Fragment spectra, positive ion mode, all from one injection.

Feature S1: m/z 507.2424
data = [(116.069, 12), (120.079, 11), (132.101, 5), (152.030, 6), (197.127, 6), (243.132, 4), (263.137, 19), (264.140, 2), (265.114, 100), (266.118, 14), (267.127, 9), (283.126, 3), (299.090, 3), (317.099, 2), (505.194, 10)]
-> Ion formula C22H36N4NaO8+; adduct and structure open. Retention 3.0 min.
Peaks:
  m/z 116.069 C5H10NO2+
  m/z 120.079 C8H10N+
  m/z 132.101 C6H14NO2+

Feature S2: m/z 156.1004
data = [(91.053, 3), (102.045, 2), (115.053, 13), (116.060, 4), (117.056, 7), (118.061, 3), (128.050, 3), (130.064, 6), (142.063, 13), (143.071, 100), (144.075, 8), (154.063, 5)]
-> No confident match or formula. Retention 3.0 min.

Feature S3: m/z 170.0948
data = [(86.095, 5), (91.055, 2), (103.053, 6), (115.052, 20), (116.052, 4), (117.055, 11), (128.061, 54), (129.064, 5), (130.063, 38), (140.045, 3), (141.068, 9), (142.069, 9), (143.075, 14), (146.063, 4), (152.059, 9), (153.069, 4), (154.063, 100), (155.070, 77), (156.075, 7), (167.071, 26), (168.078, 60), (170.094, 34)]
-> Ion formula C12H12N+; adduct and structure open. Retention 3.0 min.
Peaks:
  m/z 103.053 C8H7+
  m/z 115.052 C9H7+
  m/z 130.063 C9H8N+
  m/z 141.068 C11H9+
  m/z 153.069 C12H9+
  m/z 154.063 C11H8N+
  m/z 170.094 C12H12N+ (precursor)

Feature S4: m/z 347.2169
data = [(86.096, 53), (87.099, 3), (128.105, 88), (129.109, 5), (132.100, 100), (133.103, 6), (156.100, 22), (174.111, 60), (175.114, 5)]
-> Ion formula C16H31N2O6+; adduct and structure open. Class: Carboxylic acids and derivatives. Retention 3.0 min.
Peaks:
  m/z 86.096 C5H12N+
  m/z 128.105 C7H14NO+
  m/z 132.100 C6H14NO2+
  m/z 156.100 C8H14NO2+
  m/z 174.111 C8H16NO3+

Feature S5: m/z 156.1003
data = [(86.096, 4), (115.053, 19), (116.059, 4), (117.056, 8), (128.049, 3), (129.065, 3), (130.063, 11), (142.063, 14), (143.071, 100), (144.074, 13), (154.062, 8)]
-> Not annotated. Retention 3.1 min.

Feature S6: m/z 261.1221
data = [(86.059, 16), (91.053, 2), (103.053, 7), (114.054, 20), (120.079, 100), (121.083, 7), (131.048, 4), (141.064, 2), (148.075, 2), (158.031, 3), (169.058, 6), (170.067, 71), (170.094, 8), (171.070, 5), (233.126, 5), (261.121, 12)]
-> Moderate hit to cyclo(Phe-4-Hyp), O=C1NC(Cc2ccccc2)C(=O)N2CC(O)CC12; C14H16N2O3 as [M+H]+. The formula is firmer than the structure. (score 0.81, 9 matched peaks). Retention 3.1 min.
Peaks:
  m/z 103.053 C8H7+
  m/z 114.054 C5H8NO2+
  m/z 120.079 C8H10N+
  m/z 131.048 C9H7O+
  m/z 233.126 C13H17N2O2+
  m/z 261.121 C14H17N2O3+ (precursor)

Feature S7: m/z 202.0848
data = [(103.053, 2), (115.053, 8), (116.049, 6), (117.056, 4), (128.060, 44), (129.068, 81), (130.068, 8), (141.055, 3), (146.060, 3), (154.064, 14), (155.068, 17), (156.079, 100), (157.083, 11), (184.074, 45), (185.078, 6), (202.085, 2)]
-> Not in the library, but it fragments like Indoleacrylic acid (O=C(O)C=Cc1c[nH]c2ccccc12) offset by +14.0157 = +CH2. So [M+H]+ of C12H11NO2. The formula is firmer than the structure. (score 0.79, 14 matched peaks). Retention 3.1 min.
Peaks:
  m/z 103.053 C8H7+
  m/z 115.053 C9H7+
  m/z 116.049 C8H6N+
  m/z 129.068 C10H9+
  m/z 154.064 C11H8N+
  m/z 156.079 C11H10N+
  m/z 184.074 C12H10NO+
  m/z 202.085 C12H12NO2+ (precursor)

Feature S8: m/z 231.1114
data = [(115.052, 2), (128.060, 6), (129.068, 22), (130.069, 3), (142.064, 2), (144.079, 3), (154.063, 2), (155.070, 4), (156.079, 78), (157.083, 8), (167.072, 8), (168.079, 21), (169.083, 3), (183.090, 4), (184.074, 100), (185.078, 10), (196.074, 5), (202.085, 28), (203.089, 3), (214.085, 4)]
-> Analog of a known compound (COC(=O)C1(C)NCCc2c1[nH]c1ccccc21); mass difference -14.0157, -CH2. Likely C13H14N2O2, observed as [M+H]+. Likely change: one CH2 fewer (demethylated form or lower homolog). The formula is firmer than the structure. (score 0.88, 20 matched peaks). Retention 3.1 min.
Peaks:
  m/z 115.052 C9H7+
  m/z 129.068 C10H9+
  m/z 142.064 C10H8N+
  m/z 144.079 C10H10N+
  m/z 154.063 C11H8N+
  m/z 156.079 C11H10N+
  m/z 168.079 C12H10N+
  m/z 184.074 C12H10NO+
  m/z 196.074 C13H10NO+
  m/z 202.085 C12H12NO2+
  m/z 214.085 C13H12NO2+

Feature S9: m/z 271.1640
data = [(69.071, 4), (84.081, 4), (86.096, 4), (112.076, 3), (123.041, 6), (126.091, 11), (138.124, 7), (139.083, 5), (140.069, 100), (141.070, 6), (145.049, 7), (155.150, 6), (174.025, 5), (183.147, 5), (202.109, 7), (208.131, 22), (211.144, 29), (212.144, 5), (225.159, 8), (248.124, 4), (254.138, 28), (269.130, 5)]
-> Ion C13H23N2O4+, likely [M+H]+ of C13H22N2O4; structure open. Class: Carboxylic acids and derivatives. Retention 3.2 min.
Peaks:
  m/z 126.091 C7H12NO+
  m/z 140.069 C7H10NO2+
  m/z 145.049 C6H9O4+
  m/z 183.147 C10H19N2O+
  m/z 208.131 C12H18NO2+
  m/z 225.159 C12H21N2O2+
  m/z 254.138 C13H20NO4+

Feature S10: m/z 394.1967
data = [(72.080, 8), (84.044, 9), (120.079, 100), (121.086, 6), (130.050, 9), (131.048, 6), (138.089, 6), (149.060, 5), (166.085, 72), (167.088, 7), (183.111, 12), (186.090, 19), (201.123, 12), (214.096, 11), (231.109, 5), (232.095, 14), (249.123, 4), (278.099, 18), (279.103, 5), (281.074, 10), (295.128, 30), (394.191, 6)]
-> Ion C19H28N3O6+, likely [M+H]+ of C19H27N3O6; structure open. Class: Carboxylic acids and derivatives. Retention 3.2 min.
Peaks:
  m/z 72.080 C4H10N+
  m/z 84.044 C4H6NO+
  m/z 120.079 C8H10N+
  m/z 121.086 C5H13O3+
  m/z 130.050 C5H8NO3+
  m/z 131.048 C9H7O+
  m/z 138.089 C8H12NO+
  m/z 149.060 C9H9O2+
  m/z 166.085 C9H12NO2+
  m/z 183.111 C9H15N2O2+
  m/z 186.090 C12H12NO+
  m/z 201.123 C9H17N2O3+
  m/z 214.096 C12H12N3O+
  m/z 231.109 C13H15N2O2+
  m/z 232.095 C13H14NO3+
  m/z 278.099 C14H16NO5+
  m/z 281.074 C12H13N2O6+
  m/z 394.191 C19H28N3O6+ (precursor)
Structure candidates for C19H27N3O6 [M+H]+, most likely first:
  0.19 CC(C)C(N)C(=O)NC(CCC(=O)NC(Cc1ccccc1)C(=O)O)C(=O)O (in silico)
  0.81 other

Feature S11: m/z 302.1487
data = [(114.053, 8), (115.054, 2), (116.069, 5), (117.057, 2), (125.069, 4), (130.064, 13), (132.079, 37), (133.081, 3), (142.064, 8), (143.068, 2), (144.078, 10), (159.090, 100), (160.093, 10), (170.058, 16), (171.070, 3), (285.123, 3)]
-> C16H19N3O3, [M+H]+: trp-pro or an isomer (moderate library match). C1CCC(C(=O)O)N1C(=O)C(N)Cc1c[nH]c2ccccc12. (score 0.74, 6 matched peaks). Retention 3.3 min.
Peaks:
  m/z 132.079 C9H10N+
  m/z 144.078 C10H10N+
  m/z 159.090 C10H11N2+
  m/z 170.058 C11H8NO+
  m/z 285.123 C16H17N2O3+

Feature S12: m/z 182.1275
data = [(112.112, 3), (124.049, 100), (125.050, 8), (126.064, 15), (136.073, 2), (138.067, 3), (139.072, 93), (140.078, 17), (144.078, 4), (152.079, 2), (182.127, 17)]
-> Ion C9H16N3O+, likely [M+H]+ of C9H15N3O; structure open. Retention 3.3 min.
Peaks:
  m/z 124.049 C5H6N3O+
  m/z 126.064 C5H8N3O+
  m/z 182.127 C9H16N3O+ (precursor)

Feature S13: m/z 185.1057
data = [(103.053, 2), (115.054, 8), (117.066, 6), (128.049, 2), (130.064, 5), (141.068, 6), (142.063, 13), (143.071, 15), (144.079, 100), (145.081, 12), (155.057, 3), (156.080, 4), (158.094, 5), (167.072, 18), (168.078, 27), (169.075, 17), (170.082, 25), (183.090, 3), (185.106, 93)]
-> [M+H]+ of Harmalan (C12H12N2); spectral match. CC1=NCCc2c1[nH]c1ccccc21 Regioisomers cannot be ruled out by MS2. (Alkaloids and derivatives / Harmala alkaloids). Retention 3.3 min.
Peaks:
  m/z 103.053 C8H7+
  m/z 115.054 C9H7+
  m/z 128.049 C9H6N+
  m/z 130.064 C9H8N+ indolylmethyl (quinolinium)
  m/z 141.068 C11H9+
  m/z 142.063 C10H8N+
  m/z 144.079 C10H10N+
  m/z 155.057 C10H7N2+
  m/z 156.080 C11H10N+
  m/z 158.094 C11H12N+
  m/z 168.078 C12H10N+
  m/z 169.075 C11H9N2+
  m/z 185.106 C12H13N2+ (precursor)

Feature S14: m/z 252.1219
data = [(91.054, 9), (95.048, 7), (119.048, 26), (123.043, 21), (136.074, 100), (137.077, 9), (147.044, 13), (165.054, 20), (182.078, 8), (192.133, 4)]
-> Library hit: Tyr-C4:0; C13H17NO4; [M+H]+; CCCC(=O)NC(Cc1ccc(O)cc1)C(=O)O. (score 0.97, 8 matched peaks). Retention 3.3 min.
Peaks:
  m/z 91.054 C7H7+ benzyl/tropylium
  m/z 119.048 C8H7O+
  m/z 123.043 C7H7O2+
  m/z 136.074 C8H10NO+ tyrosine immonium
  m/z 165.054 C9H9O3+ from *C(Cc1ccc(O)cc1)C(=O)O
  m/z 182.078 C9H12NO3+ from *NC(Cc1ccc(O)cc1)C(=O)O

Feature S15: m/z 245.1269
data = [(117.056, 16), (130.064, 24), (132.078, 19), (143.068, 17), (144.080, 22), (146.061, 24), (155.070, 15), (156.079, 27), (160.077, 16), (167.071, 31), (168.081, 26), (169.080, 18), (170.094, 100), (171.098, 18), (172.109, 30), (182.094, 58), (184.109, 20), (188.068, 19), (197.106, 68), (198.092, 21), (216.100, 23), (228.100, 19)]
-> Ion formula C14H17N2O2+; adduct and structure open. Retention 3.4 min.
Peaks:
  m/z 130.064 C9H8N+
  m/z 132.078 C9H10N+
  m/z 144.080 C10H10N+
  m/z 156.079 C11H10N+
  m/z 170.094 C12H12N+
  m/z 172.109 C12H14N+
  m/z 182.094 C13H12N+
  m/z 184.109 C13H14N+
  m/z 188.068 C11H10NO2+
  m/z 197.106 C13H13N2+
  m/z 216.100 C13H14NO2+
  m/z 228.100 C14H14NO2+

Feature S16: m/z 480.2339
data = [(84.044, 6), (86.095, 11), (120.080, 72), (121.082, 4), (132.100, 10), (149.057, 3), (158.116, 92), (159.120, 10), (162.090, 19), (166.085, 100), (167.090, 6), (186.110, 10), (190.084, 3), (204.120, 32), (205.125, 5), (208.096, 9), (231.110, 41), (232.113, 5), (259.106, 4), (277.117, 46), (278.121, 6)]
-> Ion C23H34N3O8+, likely [M+H]+ of C23H33N3O8; structure open. Retention 3.4 min.
Peaks:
  m/z 84.044 C4H6NO+
  m/z 86.095 C5H12N+
  m/z 120.080 C8H10N+
  m/z 132.100 C6H14NO2+
  m/z 158.116 C8H16NO2+
  m/z 162.090 C10H12NO+
  m/z 166.085 C9H12NO2+
  m/z 186.110 C9H16NO3+
  m/z 204.120 C9H18NO4+
  m/z 208.096 C11H14NO3+
  m/z 231.110 C13H15N2O2+
  m/z 277.117 C14H17N2O4+

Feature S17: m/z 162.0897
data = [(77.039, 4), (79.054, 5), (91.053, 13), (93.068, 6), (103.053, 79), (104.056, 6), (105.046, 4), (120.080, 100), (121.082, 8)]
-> Ion formula C10H12NO+; adduct and structure open. Possibly an in-source product of S16. Retention 3.4 min.
Peaks:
  m/z 77.039 C6H5+
  m/z 79.054 C6H7+
  m/z 91.053 C7H7+
  m/z 93.068 C7H9+
  m/z 103.053 C8H7+
  m/z 120.080 C8H10N+

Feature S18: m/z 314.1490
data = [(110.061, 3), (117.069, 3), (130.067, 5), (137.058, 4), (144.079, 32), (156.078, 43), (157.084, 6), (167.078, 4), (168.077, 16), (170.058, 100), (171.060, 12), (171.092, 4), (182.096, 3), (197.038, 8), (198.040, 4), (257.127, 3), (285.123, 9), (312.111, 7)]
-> Ion formula C17H20N3O3+; adduct and structure open. Retention 3.5 min.
Peaks:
  m/z 137.058 C8H9O2+
  m/z 144.079 C10H10N+
  m/z 156.078 C11H10N+
  m/z 170.058 C11H8NO+
  m/z 285.123 C16H17N2O3+

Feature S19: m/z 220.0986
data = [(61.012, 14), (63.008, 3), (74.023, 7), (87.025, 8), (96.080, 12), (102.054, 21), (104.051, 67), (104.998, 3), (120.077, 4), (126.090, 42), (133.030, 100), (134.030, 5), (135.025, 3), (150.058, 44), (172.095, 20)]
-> Met-C4:0, C9H17NO3S, [M+H]+, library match (level 2). SMILES CCCC(=O)NC(CCSC)C(=O)O. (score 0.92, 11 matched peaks). Retention 3.5 min.
Peaks:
  m/z 87.025 C4H7S+
  m/z 96.080 C6H10N+
  m/z 102.054 C4H8NO2+
  m/z 104.051 C4H10NS+
  m/z 126.090 C7H12NO+
  m/z 133.030 C5H9O2S+ from *C(CCSC)C(=O)O
  m/z 135.025 C8H7S+
  m/z 150.058 C5H12NO2S+ from *NC(CCSC)C(=O)O
  m/z 172.095 C8H14NO3+

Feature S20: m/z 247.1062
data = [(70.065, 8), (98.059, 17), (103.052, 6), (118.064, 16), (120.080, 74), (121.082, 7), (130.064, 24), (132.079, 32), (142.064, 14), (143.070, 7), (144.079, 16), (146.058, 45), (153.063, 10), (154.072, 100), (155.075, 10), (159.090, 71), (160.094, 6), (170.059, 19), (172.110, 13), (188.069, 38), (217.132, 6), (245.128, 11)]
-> [M+H]+ of C13H14N2O3: N-Acetyltryptophan, CC(=O)NC(Cc1c[nH]c2ccccc12)C(=O)O. Class: Carboxylic acids and derivatives. Retention 3.7 min.
Peaks:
  m/z 70.065 C4H8N+
  m/z 98.059 C5H8NO+
  m/z 103.052 C8H7+
  m/z 118.064 C8H8N+ from *c1c[nH]c2ccccc12
  m/z 120.080 C8H10N+
  m/z 130.064 C9H8N+ indolylmethyl (quinolinium)
  m/z 132.079 C9H10N+ from *Cc1c[nH]c2ccccc12
  m/z 142.064 C10H8N+
  m/z 143.070 C7H11O3+
  m/z 144.079 C10H10N+
  m/z 146.058 C9H8NO+
  m/z 153.063 C7H9N2O2+
  m/z 159.090 C10H11N2+ tryptophan immonium
  m/z 170.059 C11H8NO+
  m/z 172.110 C12H14N+
  m/z 188.069 C11H10NO2+ from *C(Cc1c[nH]c2ccccc12)C(=O)O
Structure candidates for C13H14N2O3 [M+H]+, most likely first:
  0.95 N-Acetyltryptophan, CC(=O)NC(Cc1c[nH]c2ccccc12)C(=O)O
  0.05 other

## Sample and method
Source given for the study: food metagenome
MS platform: maXis
Study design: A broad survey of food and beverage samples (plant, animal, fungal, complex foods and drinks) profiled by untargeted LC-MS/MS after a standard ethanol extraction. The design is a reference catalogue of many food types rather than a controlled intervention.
This injection: setting: liquid; method: C18 reverse phase UHPLC, ESI positive, Bruker maXis impact HD; extract: ethanol-water (9:1); food category: food_source_complex; material: Fish_sauce_bagoong
Project: GFOP - Food - Beverage - Data set 1
